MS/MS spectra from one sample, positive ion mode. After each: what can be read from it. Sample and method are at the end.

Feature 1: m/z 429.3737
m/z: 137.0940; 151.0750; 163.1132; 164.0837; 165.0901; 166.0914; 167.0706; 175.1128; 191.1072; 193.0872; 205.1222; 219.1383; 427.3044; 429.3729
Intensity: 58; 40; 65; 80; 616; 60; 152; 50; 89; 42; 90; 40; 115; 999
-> Composition C29H49O2+; not identified further. Confidence 0.96. Retention time: 555 s.
Peaks: 151.0750: C9H11O2+ | 164.0837: C10H12O2+• | 165.0901: C10H13O2+ | 191.1072: C12H15O2+ | 205.1222: C13H17O2+ | 219.1383: C14H19O2+ | 429.3729: C29H49O2+ precursor

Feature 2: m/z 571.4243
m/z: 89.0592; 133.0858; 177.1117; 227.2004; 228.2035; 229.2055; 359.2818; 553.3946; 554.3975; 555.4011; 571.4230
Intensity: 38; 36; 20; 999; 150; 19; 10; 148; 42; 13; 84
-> Unassigned. Retention time: 376 s.

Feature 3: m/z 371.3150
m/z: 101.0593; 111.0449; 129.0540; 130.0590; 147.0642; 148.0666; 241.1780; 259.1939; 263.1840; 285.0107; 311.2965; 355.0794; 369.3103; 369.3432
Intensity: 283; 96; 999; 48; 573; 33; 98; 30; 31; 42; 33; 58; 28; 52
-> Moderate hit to Di(2-ethylhexyl) adipate, CCCCC(CC)COC(=O)CCCCC(=O)OCC(CC)CCCC; C22H42O4 as [M+H]+. The formula is firmer than the structure. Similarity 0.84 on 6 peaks. Retention time: 502 s.
Peaks: 101.0593: C5H9O2+ | 129.0540: C6H9O3+ | 147.0642: C6H11O4+ | 241.1780: C14H25O3+

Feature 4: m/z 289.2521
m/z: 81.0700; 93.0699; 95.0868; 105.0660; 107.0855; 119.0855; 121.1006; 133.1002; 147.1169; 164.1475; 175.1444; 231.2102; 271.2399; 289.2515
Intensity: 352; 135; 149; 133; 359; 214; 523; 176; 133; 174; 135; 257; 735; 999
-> Composition C20H33O+; not identified further. Confidence 1.00. Retention time: 358 s.
Peaks: 81.0700: C6H9+ | 93.0699: C7H9+ | 107.0855: C8H11+ | 119.0855: C9H11+ | 121.1006: C9H13+ | 133.1002: C10H13+ | 147.1169: C11H15+ | 231.2102: C17H27+ (C3H6O lost) | 271.2399: C20H31+ (H2O lost) | 289.2515: C20H33O+ precursor
Possible structures for C20H32O [M+H]+ (probability): Ethylestrenol, CCC1(O)CCC2C3CCC4=CCCCC4C3CCC21C: 10% | C=CC1(C)C=C2CCC3C(C)(C)C(O)CCC3(C)C2CC1: 3% | none of these: 87%

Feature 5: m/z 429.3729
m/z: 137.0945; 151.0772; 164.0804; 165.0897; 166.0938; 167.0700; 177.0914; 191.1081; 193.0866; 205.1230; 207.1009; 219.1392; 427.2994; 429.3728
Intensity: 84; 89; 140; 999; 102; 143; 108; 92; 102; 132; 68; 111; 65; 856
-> Composition C29H49O2+; not identified further. Confidence 0.96. Retention time: 552 s.
Peaks: 165.0897: C10H13O2+ | 177.0914: C11H13O2+ | 205.1230: C13H17O2+ | 429.3728: C29H49O2+ precursor

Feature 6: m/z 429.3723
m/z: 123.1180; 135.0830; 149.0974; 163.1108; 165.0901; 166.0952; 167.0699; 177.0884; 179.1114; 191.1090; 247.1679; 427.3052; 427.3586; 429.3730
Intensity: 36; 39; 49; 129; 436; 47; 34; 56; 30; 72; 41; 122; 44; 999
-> Composition C29H49O2+; not identified further. Confidence 0.99. Retention time: 547 s.
Peaks: 163.1108: C11H15O+ | 165.0901: C10H13O2+ | 247.1679: C16H23O2+ | 429.3730: C29H49O2+ precursor

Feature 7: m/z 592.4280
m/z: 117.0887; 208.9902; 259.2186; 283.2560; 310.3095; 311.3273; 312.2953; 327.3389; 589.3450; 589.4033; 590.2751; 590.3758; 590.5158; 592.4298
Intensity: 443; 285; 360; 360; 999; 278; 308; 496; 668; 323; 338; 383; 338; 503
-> Not annotated. Retention time: 573 s.

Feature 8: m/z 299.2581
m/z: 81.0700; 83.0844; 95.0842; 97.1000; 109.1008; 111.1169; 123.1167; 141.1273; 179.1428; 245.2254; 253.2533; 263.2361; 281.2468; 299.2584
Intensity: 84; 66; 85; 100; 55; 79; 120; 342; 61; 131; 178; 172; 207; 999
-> Composition C18H35O3+; not identified further. Class: Fatty Acyls. Confidence 1.00. Retention time: 397 s.
Peaks: 81.0700: C6H9+ | 83.0844: C6H11+ | 97.1000: C7H13+ | 109.1008: C8H13+ | 111.1169: C8H15+ | 123.1167: C9H15+ | 141.1273: C9H17O+ | 245.2254: C18H29+ (3 H2O lost) | 253.2533: C17H33O+ (CH2O2 lost) | 263.2361: C18H31O+ (2 H2O lost) | 281.2468: C18H33O2+ (H2O lost) | 299.2584: C18H35O3+ precursor

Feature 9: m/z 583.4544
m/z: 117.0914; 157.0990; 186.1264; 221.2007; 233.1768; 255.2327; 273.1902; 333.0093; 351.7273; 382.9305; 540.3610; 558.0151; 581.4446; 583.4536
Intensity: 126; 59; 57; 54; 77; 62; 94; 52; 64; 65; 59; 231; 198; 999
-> Unknown. Retention time: 550 s.

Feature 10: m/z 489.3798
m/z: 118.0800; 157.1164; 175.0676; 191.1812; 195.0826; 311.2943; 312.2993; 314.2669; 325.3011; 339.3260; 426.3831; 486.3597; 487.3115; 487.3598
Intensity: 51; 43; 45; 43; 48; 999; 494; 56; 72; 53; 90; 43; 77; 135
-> Ion C27H53O7+, likely [M+H]+ of C27H52O7; structure open. Confidence 0.93. Retention time: 507 s.
Peaks: 311.2943: C20H39O2+ | 339.3260: C22H43O2+
Possible structures for C27H52O7 [M+H]+ (probability): CCCCCCCCCCCCCCCCCC(=O)OCCOCCOCCOCCC(=O)O: 23% | CCCCCCCCCCCCCCCCCC(=O)OCCOCCOCCOCC(=O)OC: 4% | none of these: 73%

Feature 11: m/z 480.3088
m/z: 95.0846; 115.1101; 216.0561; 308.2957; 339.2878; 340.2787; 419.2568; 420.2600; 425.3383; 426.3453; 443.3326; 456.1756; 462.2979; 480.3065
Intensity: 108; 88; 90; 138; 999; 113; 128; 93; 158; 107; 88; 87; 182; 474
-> LPE 18:1, C23H46NO7P, [M+H]+; lysophosphatidylethanolamine by its class-specific fragments. Retention time: 358 s.
Peaks: 95.0846: C7H11+ | 308.2957: C20H38NO+ | 339.2878: C21H39O3+ | 419.2568: C21H40O6P+ (C2H7NO lost) | 462.2979: C23H45NO6P+ (H2O lost) | 480.3065: C23H47NO7P+ precursor

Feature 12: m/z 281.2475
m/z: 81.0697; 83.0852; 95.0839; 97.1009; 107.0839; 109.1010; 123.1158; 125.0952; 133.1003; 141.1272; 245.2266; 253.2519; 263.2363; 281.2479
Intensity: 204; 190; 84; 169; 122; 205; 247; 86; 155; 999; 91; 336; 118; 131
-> Composition C18H33O2+; not identified further. Confidence 1.00. Retention time: 398 s.
Peaks: 81.0697: C6H9+ | 83.0852: C6H11+ | 97.1009: C7H13+ | 109.1010: C8H13+ | 123.1158: C9H15+ | 125.0952: C8H13O+ | 133.1003: C10H13+ | 141.1272: C9H17O+ | 245.2266: C18H29+ (2 H2O lost) | 253.2519: C17H33O+ (CO lost) | 263.2363: C18H31O+ (H2O lost) | 281.2479: C18H33O2+ precursor

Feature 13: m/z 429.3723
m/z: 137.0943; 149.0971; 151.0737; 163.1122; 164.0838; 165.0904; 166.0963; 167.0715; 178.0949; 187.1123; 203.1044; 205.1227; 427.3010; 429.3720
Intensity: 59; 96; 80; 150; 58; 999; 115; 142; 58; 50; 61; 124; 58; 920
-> Composition C29H49O2+; not identified further. Confidence 0.98. Retention time: 554 s.
Peaks: 163.1122: C11H15O+ | 165.0904: C10H13O2+ | 187.1123: C13H15O+ | 205.1227: C13H17O2+ | 429.3720: C29H49O2+ precursor

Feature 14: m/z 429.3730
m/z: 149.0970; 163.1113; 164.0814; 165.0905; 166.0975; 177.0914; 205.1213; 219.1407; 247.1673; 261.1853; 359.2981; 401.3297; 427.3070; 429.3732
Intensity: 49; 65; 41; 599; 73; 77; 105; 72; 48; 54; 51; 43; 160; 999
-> Composition C29H49O2+; not identified further. Class: Prenol lipids. Confidence 0.96. Retention time: 580 s.
Peaks: 163.1113: C11H15O+ | 165.0905: C10H13O2+ | 166.0975: C10H14O2+• | 177.0914: C11H13O2+ | 205.1213: C13H17O2+ | 247.1673: C16H23O2+ | 261.1853: C17H25O2+ | 429.3732: C29H49O2+ precursor
Possible structures for C29H48O2 [M+H]+ (probability): C=C(C)CCCC(C)CCCC(C)CCCC1(C)CCc2c(C)c(O)c(C)c(C)c2O1: 30% | C=C(C)C(CCC(C)CCCC(C)C)CCC1(C)CCc2c(C)c(O)c(C)c(C)c2O1: 3% | none of these: 67%

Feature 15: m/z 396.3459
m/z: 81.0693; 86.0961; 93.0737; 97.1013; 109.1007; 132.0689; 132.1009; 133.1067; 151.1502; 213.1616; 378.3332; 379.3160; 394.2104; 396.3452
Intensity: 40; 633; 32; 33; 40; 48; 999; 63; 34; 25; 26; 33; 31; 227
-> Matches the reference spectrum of FA 18:1 amide of leucine: C24H45NO3, ion [M+H]+. Class: N-acyl amide. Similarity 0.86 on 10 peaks. Retention time: 460 s.
Peaks: 81.0693: C6H9+ | 86.0961: C5H12N+ | 97.1013: C7H13+ | 109.1007: C8H13+ | 132.1009: C6H14NO2+ | 396.3452: C24H46NO3+ precursor

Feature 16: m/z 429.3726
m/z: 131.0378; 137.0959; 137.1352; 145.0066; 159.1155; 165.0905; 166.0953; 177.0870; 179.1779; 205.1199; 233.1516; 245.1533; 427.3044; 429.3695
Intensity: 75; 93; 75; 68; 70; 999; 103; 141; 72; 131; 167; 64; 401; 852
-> Composition C29H49O2+; not identified further. Confidence 0.98. Retention time: 545 s.
Peaks: 137.0959: C9H13O+ | 165.0905: C10H13O2+ | 245.1533: C16H21O2+ | 429.3695: C29H49O2+ precursor

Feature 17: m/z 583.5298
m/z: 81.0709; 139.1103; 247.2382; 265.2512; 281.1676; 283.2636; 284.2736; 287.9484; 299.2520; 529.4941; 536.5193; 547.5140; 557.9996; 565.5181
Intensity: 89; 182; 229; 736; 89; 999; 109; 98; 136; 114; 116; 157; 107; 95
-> Composition C36H71O5+; not identified further. Confidence 0.96. Retention time: 572 s.
Peaks: 265.2512: C18H33O+ | 283.2636: C18H35O2+ | 529.4941: C36H65O2+ (3 H2O lost) | 565.5181: C36H69O4+ (H2O lost)
Possible structures for C36H70O5 [M+H]+ (probability): 12-(12-hydroxyoctadecanoyloxy)octadecanoic acid, CCCCCCC(O)CCCCCCCCCCC(=O)OC(CCCCCC)CCCCCCCCCCC(=O)O: 14% | 2-(2-hexadecanoyloxyethoxy)ethyl hexadecanoate, CCCCCCCCCCCCCCCC(=O)OCCOCCOC(=O)CCCCCCCCCCCCCCC: 7% | 18-(18-hydroxyoctadecanoyloxy)octadecanoic acid, O=C(O)CCCCCCCCCCCCCCCCCOC(=O)CCCCCCCCCCCCCCCCCO: 6% | 12-(7-hydroxyoctadecanoyloxy)octadecanoic acid, CCCCCCCCCCCC(O)CCCCCC(=O)OC(CCCCCC)CCCCCCCCCCC(=O)O: 5% | none of these: 68%

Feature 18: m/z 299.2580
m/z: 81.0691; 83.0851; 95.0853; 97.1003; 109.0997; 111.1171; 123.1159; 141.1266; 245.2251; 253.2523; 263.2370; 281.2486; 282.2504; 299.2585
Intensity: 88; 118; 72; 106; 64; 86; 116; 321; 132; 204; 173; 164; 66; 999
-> Composition C18H35O3+; not identified further. Class: Fatty Acyls. Confidence 1.00. Retention time: 397 s.
Peaks: 81.0691: C6H9+ | 83.0851: C6H11+ | 95.0853: C7H11+ | 97.1003: C7H13+ | 111.1171: C8H15+ | 123.1159: C9H15+ | 141.1266: C9H17O+ | 245.2251: C18H29+ (3 H2O lost) | 253.2523: C17H33O+ (CH2O2 lost) | 263.2370: C18H31O+ (2 H2O lost) | 281.2486: C18H33O2+ (H2O lost) | 299.2585: C18H35O3+ precursor

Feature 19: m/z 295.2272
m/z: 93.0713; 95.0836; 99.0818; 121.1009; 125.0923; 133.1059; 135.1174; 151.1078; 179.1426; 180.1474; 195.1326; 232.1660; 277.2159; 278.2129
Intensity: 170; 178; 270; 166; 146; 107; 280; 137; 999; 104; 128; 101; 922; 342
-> Composition C18H31O3+; not identified further. Confidence 1.00. Retention time: 360 s.
Peaks: 121.1009: C9H13+ | 135.1174: C10H15+ | 179.1426: C12H19O+ | 277.2159: C18H29O2+ (H2O lost)

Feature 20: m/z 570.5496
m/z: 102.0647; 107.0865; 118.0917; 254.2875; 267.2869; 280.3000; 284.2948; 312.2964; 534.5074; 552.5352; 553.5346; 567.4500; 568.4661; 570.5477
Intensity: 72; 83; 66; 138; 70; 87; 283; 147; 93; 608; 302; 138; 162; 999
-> No confident match or formula. Retention time: 579 s.

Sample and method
Sample origin: Homo sapiens
Mass spectrometer: maXis impact HD
Material: stool (fecal swab)
Extract: 90% ethanol-water
Method: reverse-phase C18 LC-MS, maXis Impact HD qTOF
Title: American Gut Phase 1 - Metabolomics
Keywords: human, stool, fecal, metabolome
Repository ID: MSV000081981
